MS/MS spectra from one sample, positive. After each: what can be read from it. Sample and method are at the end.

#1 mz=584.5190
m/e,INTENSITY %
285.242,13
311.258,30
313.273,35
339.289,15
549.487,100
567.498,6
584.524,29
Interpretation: Likely formula C35H66O5 ([M+NH4]+, ion C35H70NO5+). Class: Glycerolipids. Estimated probability 1.00. RT 454 s.

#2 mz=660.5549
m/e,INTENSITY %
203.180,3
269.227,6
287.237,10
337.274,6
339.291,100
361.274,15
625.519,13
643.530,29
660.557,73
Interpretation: Lipid: DG 18:1_20:4 (C41H70O5, [M+NH4]+). RT 460 s.

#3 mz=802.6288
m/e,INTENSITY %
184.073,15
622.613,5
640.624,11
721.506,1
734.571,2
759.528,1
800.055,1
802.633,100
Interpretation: Lipid: PC 37:1 (C45H88NO8P, [M+H]+). Sum composition; the individual chains are not resolved. RT 463 s.

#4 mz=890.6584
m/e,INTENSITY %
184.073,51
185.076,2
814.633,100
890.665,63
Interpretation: phosphatidylcholine; PC 44:6; C52H92NO8P; [M+H]+. Only the total of carbons and double bonds is known. RT 464 s.

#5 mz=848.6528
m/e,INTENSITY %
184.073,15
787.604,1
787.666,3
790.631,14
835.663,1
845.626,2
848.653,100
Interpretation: [M+H]+ of PC O-42:6, C50H90NO7P (rule-based lipid annotation). Sum composition; the individual chains are not resolved. RT 471 s.

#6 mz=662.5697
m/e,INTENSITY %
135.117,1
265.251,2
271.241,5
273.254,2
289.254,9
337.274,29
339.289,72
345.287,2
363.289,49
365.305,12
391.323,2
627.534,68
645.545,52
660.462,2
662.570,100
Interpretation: Fragments are those of a diacylglycerol. Mass fits DG 38:4, C41H72O5, as [M+NH4]+. RT 475 s.

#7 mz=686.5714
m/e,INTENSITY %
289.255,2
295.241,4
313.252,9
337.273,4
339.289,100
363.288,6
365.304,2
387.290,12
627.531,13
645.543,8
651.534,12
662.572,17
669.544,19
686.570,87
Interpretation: [M+NH4]+ of DG 40:6, C43H72O5 (rule-based lipid annotation). Sum composition; the individual chains are not resolved. RT 475 s.

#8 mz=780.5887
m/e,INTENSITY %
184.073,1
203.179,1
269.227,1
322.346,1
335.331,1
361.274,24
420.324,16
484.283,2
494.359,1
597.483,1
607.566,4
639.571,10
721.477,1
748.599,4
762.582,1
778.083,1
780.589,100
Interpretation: Ion formula C45H83NO7P+; adduct and structure open. Class: Glycerophospholipids. Estimated probability 1.00. RT 476 s.

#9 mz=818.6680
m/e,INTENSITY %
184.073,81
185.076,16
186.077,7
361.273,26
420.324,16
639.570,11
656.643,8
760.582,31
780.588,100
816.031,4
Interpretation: Lipid: PC 38:0 (C46H92NO8P, [M+H]+). RT 476 s.

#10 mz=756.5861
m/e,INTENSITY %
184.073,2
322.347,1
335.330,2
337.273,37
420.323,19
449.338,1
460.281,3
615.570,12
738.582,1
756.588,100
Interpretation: Ion formula C43H83NO7P+; adduct and structure open. Class: Glycerophospholipids. Estimated probability 1.00. RT 478 s.

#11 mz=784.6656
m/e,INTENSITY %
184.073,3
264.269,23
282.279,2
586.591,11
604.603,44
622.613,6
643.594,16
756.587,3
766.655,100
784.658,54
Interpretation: Level 3: C46H89NO8 | [M+H]+ | HexCer 18:1;O2/22:0 or isomer. RT 478 s.

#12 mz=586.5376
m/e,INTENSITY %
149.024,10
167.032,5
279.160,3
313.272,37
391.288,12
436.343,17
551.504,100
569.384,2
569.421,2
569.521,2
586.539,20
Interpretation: DG 16:0_16:0, C35H68O5, [M+NH4]+; diacylglycerol by its class-specific fragments. Branching and the place of the chain on the backbone are not determined. RT 480 s.

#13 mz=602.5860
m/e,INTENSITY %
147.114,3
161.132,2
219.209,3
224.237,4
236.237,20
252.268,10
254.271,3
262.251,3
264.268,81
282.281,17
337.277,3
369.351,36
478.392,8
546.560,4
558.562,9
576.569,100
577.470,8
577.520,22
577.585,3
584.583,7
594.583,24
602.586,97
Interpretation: Ion formula C40H76NO2+; adduct and structure open. Class: Sphingolipids. Estimated probability 0.94. RT 486 s.

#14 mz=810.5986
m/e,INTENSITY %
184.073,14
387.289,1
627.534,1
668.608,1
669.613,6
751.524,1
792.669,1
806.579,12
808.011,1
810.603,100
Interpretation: Likely formula C46H84NO8P ([M+H]+, ion C46H85NO8P+). Class: Glycerophospholipids. Estimated probability 0.91. RT 489 s.

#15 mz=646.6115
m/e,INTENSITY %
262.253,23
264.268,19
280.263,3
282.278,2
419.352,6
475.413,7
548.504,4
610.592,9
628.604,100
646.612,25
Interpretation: Likely formula C42H79NO3 ([M+H]+, ion C42H80NO3+). Estimated probability 0.99. RT 491 s.

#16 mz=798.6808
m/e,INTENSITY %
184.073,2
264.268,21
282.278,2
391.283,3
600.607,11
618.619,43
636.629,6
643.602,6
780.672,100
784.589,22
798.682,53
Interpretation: Ion formula C47H92NO8+; adduct and structure open. Class: Sphingolipids. Estimated probability 1.00. RT 491 s.

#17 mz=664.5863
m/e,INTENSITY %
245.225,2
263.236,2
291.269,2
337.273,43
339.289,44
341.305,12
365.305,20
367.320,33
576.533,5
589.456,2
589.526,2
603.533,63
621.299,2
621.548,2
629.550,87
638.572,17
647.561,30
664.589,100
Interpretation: [M+NH4]+ of DG 38:3, C41H74O5 (rule-based lipid annotation). RT 493 s.

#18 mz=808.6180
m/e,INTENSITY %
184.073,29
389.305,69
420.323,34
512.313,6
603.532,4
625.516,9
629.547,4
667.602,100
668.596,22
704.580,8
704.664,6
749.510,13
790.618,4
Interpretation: Ion formula C47H87NO7P+; adduct and structure open. Class: Glycerophospholipids. Estimated probability 0.99. RT 494 s.

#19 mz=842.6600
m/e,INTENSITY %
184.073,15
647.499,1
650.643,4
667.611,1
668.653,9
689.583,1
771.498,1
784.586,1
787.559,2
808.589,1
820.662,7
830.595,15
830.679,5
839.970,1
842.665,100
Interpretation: Fragments are those of a phosphatidylcholine. Mass fits PC 40:2, C48H92NO8P, as [M+H]+. RT 494 s.

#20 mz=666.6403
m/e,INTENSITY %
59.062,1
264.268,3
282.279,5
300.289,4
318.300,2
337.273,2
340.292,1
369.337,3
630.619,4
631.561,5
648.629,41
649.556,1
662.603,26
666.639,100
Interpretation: Lipid Cer 42:1;O3 (C42H83NO4, [M+H]+); chains and positions are not fixed. Estimated probability 0.92. RT 498 s.

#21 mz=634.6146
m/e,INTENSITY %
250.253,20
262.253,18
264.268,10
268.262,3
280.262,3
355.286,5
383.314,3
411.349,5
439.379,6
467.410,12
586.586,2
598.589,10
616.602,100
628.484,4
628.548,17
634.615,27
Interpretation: Likely formula C41H79NO3 ([M+H]+, ion C41H80NO3+). Estimated probability 0.95. RT 502 s.

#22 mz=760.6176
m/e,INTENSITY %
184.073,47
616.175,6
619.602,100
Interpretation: Ion formula C43H87NO7P+; adduct and structure open. Class: Glycerophospholipids. Estimated probability 0.96. RT 504 s.

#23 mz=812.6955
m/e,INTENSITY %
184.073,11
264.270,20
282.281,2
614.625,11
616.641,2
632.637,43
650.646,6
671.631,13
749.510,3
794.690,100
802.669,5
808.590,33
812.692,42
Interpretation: Likely formula C48H93NO8 ([M+H]+, ion C48H94NO8+). Class: Sphingolipids. Estimated probability 0.98. RT 507 s.

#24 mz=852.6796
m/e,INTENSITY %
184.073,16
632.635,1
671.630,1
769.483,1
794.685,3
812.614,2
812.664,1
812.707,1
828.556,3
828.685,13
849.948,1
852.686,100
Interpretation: Lipid: PC O-42:4 (C50H94NO7P, [M+H]+). RT 507 s.

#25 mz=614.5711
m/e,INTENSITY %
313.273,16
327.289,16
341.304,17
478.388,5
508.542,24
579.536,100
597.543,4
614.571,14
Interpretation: Ion formula C37H76NO5+; adduct and structure open. Class: Glycerolipids. Estimated probability 1.00. RT 508 s.

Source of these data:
Source: Mus musculus
Run details: treatment: maternal Western diet plus BPA; time: 10 months; material: plasma
Title: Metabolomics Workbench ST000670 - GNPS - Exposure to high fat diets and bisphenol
